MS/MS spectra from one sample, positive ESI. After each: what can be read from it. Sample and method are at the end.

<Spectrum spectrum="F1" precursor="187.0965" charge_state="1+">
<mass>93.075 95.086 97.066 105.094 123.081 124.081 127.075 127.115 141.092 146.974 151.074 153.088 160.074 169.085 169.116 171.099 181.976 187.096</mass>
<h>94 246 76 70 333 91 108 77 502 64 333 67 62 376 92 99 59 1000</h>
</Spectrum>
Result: Likely formula C9H14O4 ([M+H]+, ion C9H15O4+). Elutes at 149 s.
Possible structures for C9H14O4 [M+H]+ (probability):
Diplofuranoxin, CC1CC(=CC(O)C(C)O)C(=O)O1 0.06
CC1CC2C(O)CCC2(O)C(=O)O1 0.04
something else 0.90
Fragment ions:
95.086 C7H11+ loss of C2H4O4
97.066 C6H9O+ loss of C3H6O3
123.081 C8H11O+ loss of CH2O2 + H2O
127.075 C7H11O2+ loss of C2H4O2
141.092 C8H13O2+ loss of CH2O2
151.074 C9H11O2+ loss of 2 H2O
169.085 C9H13O3+ loss of H2O
187.096 C9H15O4+ (precursor)

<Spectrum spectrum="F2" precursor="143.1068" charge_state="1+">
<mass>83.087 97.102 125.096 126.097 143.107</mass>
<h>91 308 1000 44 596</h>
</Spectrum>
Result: Likely formula C8H14O2 ([M+H]+, ion C8H15O2+). Likely class: Lactones. Elutes at 168 s.
Possible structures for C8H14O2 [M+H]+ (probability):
CCCC1CCCC(=O)O1 0.21
gamma-Octanolactone, CCCCC1CCC(=O)O1 0.12
something else 0.67
Fragment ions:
83.087 C6H11+ loss of C2H4O2
97.102 C7H13+ loss of CH2O2
125.096 C8H13O+ loss of H2O
143.107 C8H15O2+ (precursor)

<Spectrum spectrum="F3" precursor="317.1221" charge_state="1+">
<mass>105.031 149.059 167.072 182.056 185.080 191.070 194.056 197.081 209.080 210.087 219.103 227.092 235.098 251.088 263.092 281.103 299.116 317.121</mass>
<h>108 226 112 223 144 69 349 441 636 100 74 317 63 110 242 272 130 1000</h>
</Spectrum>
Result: Likely formula C14H20O8 ([M+H]+, ion C14H21O8+). Elutes at 139 s.
Fragment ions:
149.059 C9H9O2+
182.056 C9H10O4+•
185.080 C9H13O4+
191.070 C11H11O3+
194.056 C10H10O4+•
197.081 C10H13O4+
209.080 C11H13O4+
210.087 C11H14O4+•
227.092 C11H15O5+ loss of C3H6O3
235.098 C13H15O4+ loss of CH6O4
263.092 C14H15O5+ loss of 3 H2O
281.103 C14H17O6+ loss of 2 H2O
317.121 C14H21O8+ (precursor)

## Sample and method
Organism listed for the study: Homo sapiens
MS platform: maXis
Preparation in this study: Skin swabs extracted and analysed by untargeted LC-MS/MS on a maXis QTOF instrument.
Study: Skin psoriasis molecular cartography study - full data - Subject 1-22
